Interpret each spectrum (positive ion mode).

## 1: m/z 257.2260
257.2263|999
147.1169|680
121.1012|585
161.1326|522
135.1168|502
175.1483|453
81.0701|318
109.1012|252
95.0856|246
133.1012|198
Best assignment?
Ion formula C19H29+; adduct and structure open. Likely class: Steroids and steroid derivatives. Elutes at 306 s.
Peak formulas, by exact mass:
81.0701 C6H9+ (loss of C13H20)
95.0856 C7H11+ (loss of C12H18)
109.1012 C8H13+ (loss of C11H16)
121.1012 C9H13+ (loss of C10H16)
133.1012 C10H13+ (loss of C9H16)
135.1168 C10H15+ (loss of C9H14)
147.1169 C11H15+ (loss of C8H14)
161.1326 C12H17+ (loss of C7H12)
175.1483 C13H19+ (loss of C6H10)
257.2263 C19H29+ precursor

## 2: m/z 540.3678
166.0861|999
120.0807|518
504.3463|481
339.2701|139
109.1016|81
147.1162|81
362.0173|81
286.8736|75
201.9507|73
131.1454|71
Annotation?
Formula C33H49NO5, ion [M+H]+. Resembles Phenylalanine conjugated chenodeoxycholic acid (CC(CCC(=O)NC(Cc1ccccc1)C(=O)O)C1CCC2C3C(O)CC4CC(O)CCC4(C)C3CCC12C) but not peak for peak; possibly an isomer. Alternative with the same formula: Phe-DCA (CC(CCC(=O)NC(Cc1ccccc1)C(=O)O)C1CCC2C3CCC4CC(O)CCC4(C)C3CC(O)C12C). Compound class: Lipids and lipid-like molecules > Steroids and steroid derivatives. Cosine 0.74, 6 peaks. Elutes at 361 s.
Peak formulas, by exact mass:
109.1016 C8H13+
120.0807 C8H10N+
147.1162 C11H15+
166.0861 C9H12NO2+
339.2701 C24H35O+
504.3463 C33H46NO3+ (loss of 2 H2O)

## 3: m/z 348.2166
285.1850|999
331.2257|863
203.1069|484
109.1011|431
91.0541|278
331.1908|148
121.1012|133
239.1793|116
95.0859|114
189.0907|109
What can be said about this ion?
C20H30NO4+; most likely C20H26O4 as [M+NH4]+. No structure assigned. Likely class: Prenol lipids. Elutes at 312 s.
Candidates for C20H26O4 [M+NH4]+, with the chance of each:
CC(C(=O)O)c1ccc2c(c1)CCC1C(C)(C(=O)O)CCCC21C (0.33)
15-Hydroxy-7-oxodehydroabietic acid, CC(C)(O)c1ccc2c(c1)C(=O)CC1C(C)(C(=O)O)CCCC21C (0.04)
something else (0.63)
Peak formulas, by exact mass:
91.0541 C7H7+
95.0859 C7H11+
109.1011 C8H13+
121.1012 C9H13+
189.0907 C12H13O2+ (loss of C8H17NO2)
203.1069 C13H15O2+ (loss of C7H15NO2)
239.1793 C18H23+ (loss of C2H7NO4)
285.1850 C19H25O2+ (loss of CH5NO2)
331.1908 C20H27O4+ (loss of NH3)

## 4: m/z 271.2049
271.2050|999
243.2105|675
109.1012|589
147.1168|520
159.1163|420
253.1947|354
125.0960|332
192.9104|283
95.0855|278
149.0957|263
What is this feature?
Ion formula C19H27O+; adduct and structure open. Elutes at 370 s.
Peak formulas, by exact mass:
95.0855 C7H11+ (loss of C12H16O)
109.1012 C8H13+ (loss of C11H14O)
125.0960 C8H13O+ (loss of C11H14)
147.1168 C11H15+ (loss of C8H12O)
149.0957 C10H13O+ (loss of C9H14)
159.1163 C12H15+ (loss of C7H12O)
243.2105 C18H27+ (loss of CO)
253.1947 C19H25+ (loss of H2O)
271.2050 C19H27O+ precursor

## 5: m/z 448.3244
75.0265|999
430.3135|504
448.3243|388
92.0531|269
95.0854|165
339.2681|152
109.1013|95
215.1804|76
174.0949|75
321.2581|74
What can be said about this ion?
Ion formula probably C27H46NO2S+. Elutes at 337 s.
Peak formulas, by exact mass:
75.0265 C3H7S+
92.0531 C3H10NS+
95.0854 C7H11+
109.1013 C8H13+
174.0949 C8H16NOS+
215.1804 C16H23+
321.2581 C24H33+ (loss of C3H13NO2S)
339.2681 C24H35O+ (loss of C3H11NOS)
430.3135 C27H44NOS+ (loss of H2O)
448.3243 C27H46NO2S+ precursor

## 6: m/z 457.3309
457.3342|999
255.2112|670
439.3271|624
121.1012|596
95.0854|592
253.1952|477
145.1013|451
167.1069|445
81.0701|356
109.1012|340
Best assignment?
Ion formula C29H45O4+; adduct and structure open. Likely class: Steroids and steroid derivatives. Elutes at 302 s.
Peak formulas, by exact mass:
81.0701 C6H9+
95.0854 C7H11+
109.1012 C8H13+
121.1012 C9H13+
145.1013 C11H13+
167.1069 C10H15O2+
253.1952 C19H25+
255.2112 C19H27+
457.3342 C29H45O4+ precursor

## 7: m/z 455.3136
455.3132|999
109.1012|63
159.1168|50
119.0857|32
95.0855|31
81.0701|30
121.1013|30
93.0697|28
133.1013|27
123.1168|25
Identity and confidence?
Ion formula C27H44NaO4+; adduct and structure open. Likely class: Steroids and steroid derivatives. This ion alone may not settle the call. Elutes at 305 s.
Peak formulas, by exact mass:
81.0701 C6H9+
93.0697 C7H9+
95.0855 C7H11+
109.1012 C8H13+
119.0857 C9H11+
121.1013 C9H13+
123.1168 C9H15+
133.1013 C10H13+
159.1168 C12H15+
455.3132 C27H44NaO4+ precursor

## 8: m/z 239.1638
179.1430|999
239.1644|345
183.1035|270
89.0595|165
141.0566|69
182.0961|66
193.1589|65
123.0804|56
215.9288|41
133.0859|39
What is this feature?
Ion formula C14H23O3+; adduct and structure open. Elutes at 368 s.
Candidates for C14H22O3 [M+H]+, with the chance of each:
COC1=C2CCCCC2(C)CCC1OC(C)=O (0.17)
methyl 2-methyl-4-oxo-6-pentylcyclohex-2-ene-1-carboxylate, CCCCCC1CC(=O)C=C(C)C1C(=O)OC (0.04)
3,4-Dimethyl-5-pentyl-2-furanpropanoic acid, CCCCCc1oc(CCC(=O)O)c(C)c1C (0.03)
something else (0.76)
Peak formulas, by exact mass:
123.0804 C8H11O+ (loss of C6H12O2)
179.1430 C12H19O+ (loss of C2H4O2)
193.1589 C13H21O+ (loss of CH2O2)
239.1644 C14H23O3+ precursor

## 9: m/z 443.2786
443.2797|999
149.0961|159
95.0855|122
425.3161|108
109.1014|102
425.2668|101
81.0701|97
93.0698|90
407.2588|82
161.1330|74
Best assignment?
Ion formula C27H39O5+; adduct and structure open. Elutes at 332 s.
Candidates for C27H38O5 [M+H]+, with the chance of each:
CCC(=O)OC1CCC2(C)C(CCC3C2CCC2(C)C(c4ccc(=O)oc4)CCC32O)C1 (0.10)
something else (0.90)
Peak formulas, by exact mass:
81.0701 C6H9+
93.0698 C7H9+
95.0855 C7H11+
109.1014 C8H13+
149.0961 C10H13O+
161.1330 C12H17+
407.2588 C27H35O3+ (loss of 2 H2O)
425.2668 C27H37O4+ (loss of H2O)
443.2797 C27H39O5+ precursor

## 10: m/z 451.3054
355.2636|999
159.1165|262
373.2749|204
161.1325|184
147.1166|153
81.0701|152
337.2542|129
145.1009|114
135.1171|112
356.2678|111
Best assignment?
C26H43O6+; most likely C26H42O6 as [M+H]+. No structure assigned. Likely class: Steroids and steroid derivatives. Elutes at 304 s.
Peak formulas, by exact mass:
81.0701 C6H9+
135.1171 C10H15+
145.1009 C11H13+
147.1166 C11H15+
159.1165 C12H15+
161.1325 C12H17+
337.2542 C24H33O+ (loss of C2H10O5)
355.2636 C24H35O2+ (loss of C2H8O4)
373.2749 C24H37O3+ (loss of C2H6O3)

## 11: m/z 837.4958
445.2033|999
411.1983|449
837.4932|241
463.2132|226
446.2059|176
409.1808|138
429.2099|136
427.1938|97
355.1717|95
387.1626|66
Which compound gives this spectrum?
No annotation. Elutes at 323 s.

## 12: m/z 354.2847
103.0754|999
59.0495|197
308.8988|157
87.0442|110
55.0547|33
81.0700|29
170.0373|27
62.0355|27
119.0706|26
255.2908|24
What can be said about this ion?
C17H40NO6+; most likely C17H36O6 as [M+NH4]+. No structure assigned. Likely class: Organooxygen compounds. Elutes at 335 s.
Candidates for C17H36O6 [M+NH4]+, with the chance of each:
CCCCOCCOCCOCOCCOCCOCCCC (0.42)
something else (0.58)
Peak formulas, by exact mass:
59.0495 C3H7O+
87.0442 C4H7O2+
103.0754 C5H11O2+

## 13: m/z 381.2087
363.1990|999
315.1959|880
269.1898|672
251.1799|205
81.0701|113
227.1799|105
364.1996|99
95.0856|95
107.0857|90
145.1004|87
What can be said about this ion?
Ion formula probably C21H33O4S+. Elutes at 304 s.
Peak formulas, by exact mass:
81.0701 C6H9+
95.0856 C7H11+
107.0857 C8H11+
145.1004 C11H13+
227.1799 C17H23+ (loss of C4H10O4S)
251.1799 C19H23+ (loss of C2H10O4S)
269.1898 C19H25O+ (loss of C2H8O3S)
315.1959 C20H27O3+ (loss of CH6OS)
363.1990 C21H31O3S+ (loss of H2O)

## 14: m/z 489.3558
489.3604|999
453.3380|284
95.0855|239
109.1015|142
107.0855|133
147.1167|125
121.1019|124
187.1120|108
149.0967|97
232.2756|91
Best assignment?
Ion formula C30H49O5+; adduct and structure open. Elutes at 327 s.
Peak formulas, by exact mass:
95.0855 C7H11+
107.0855 C8H11+
109.1015 C8H13+
121.1019 C9H13+
147.1167 C11H15+
149.0967 C10H13O+
187.1120 C13H15O+
453.3380 C30H45O3+ (loss of 2 H2O)
489.3604 C30H49O5+ precursor

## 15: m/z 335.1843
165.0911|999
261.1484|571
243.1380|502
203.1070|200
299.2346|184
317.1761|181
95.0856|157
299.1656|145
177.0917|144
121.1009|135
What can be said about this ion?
Ion formula C19H27O5+; adduct and structure open. Likely class: Benzopyrans. Elutes at 324 s.
Peak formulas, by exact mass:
95.0856 C7H11+
121.1009 C9H13+
165.0911 C10H13O2+ (loss of C9H14O3)
177.0917 C11H13O2+ (loss of C8H14O3)
203.1070 C13H15O2+ (loss of C6H12O3)
243.1380 C16H19O2+ (loss of C3H8O3)
261.1484 C16H21O3+ (loss of C3H6O2)
299.1656 C19H23O3+ (loss of 2 H2O)
317.1761 C19H25O4+ (loss of H2O)

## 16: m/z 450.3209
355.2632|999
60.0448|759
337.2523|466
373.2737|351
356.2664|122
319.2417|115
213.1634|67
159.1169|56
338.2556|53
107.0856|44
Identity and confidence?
Ion formula probably C26H44NO5+. Likely class: Steroids and steroid derivatives. Elutes at 344 s.
Peak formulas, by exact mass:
107.0856 C8H11+
159.1169 C12H15+
213.1634 C16H21+
319.2417 C24H31+ (loss of C2H13NO5)
337.2523 C24H33O+ (loss of C2H11NO4)
355.2632 C24H35O2+ (loss of C2H9NO3)
373.2737 C24H37O3+ (loss of C2H7NO2)

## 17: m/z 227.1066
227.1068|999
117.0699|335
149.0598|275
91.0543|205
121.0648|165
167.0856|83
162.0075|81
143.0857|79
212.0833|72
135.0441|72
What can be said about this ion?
Ion formula C15H15O2+; adduct and structure open. Elutes at 327 s.
Peak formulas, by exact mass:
91.0543 C7H7+ (loss of C8H8O2)
117.0699 C9H9+ (loss of C6H6O2)
121.0648 C8H9O+ (loss of C7H6O)
135.0441 C8H7O2+ (loss of C7H8)
143.0857 C11H11+ (loss of C4H4O2)
149.0598 C9H9O2+ (loss of C6H6)
167.0856 C13H11+ (loss of C2H4O2)
212.0833 C14H12O2+•
227.1068 C15H15O2+ precursor

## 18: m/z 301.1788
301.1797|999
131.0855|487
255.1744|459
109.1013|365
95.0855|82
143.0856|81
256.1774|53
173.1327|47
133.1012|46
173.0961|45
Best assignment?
Ion formula C19H25O3+; adduct and structure open. Likely class: Prenol lipids. Elutes at 324 s.
Peak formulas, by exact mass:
95.0855 C7H11+
109.1013 C8H13+ (loss of C11H12O3)
131.0855 C10H11+ (loss of C9H14O3)
133.1012 C10H13+ (loss of C9H12O3)
143.0856 C11H11+ (loss of C8H14O3)
173.0961 C12H13O+ (loss of C7H12O2)
173.1327 C13H17+ (loss of C6H8O3)
255.1744 C18H23O+ (loss of CH2O2)
301.1797 C19H25O3+ precursor

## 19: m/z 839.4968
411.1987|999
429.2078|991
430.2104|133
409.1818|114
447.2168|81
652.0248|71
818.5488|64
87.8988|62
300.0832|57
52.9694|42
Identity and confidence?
Not annotated. Elutes at 320 s.

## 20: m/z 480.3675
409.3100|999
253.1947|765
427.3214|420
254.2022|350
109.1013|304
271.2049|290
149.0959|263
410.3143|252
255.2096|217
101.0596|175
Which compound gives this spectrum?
C28H50NO5+; most likely C28H46O5 as [M+NH4]+. No structure assigned. Likely class: Steroids and steroid derivatives. Elutes at 348 s.
Candidates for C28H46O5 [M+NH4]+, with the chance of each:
CC(C=CC(C)C1CCC2C3C(O)CC4CC(O)CCC4(C)C3CC(O)C12C)C(C)C(=O)O (0.08)
Hippuristanol, CC1CC2(OC3CC4C5CCC6CC(O)CCC6(C)C5C(O)CC4(C)C3C2(C)O)OC1(C)C (0.04)
CC(C)C(C=CC(C)C1CCC2C3C(O)CC4CC(O)CCC4(C)C3CC(O)C12C)C(=O)O (0.04)
something else (0.84)
Peak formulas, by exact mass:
101.0596 C5H9O2+
109.1013 C8H13+
149.0959 C10H13O+
253.1947 C19H25+
254.2022 C19H26+•
255.2096 C19H27+
409.3100 C28H41O2+ (loss of H9NO3)
427.3214 C28H43O3+ (loss of 2 H2O + NH3)

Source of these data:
Sample origin: Rattus norvegicus
Mass spectrometer: maXis
Method: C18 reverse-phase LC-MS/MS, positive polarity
Material: feces
Study: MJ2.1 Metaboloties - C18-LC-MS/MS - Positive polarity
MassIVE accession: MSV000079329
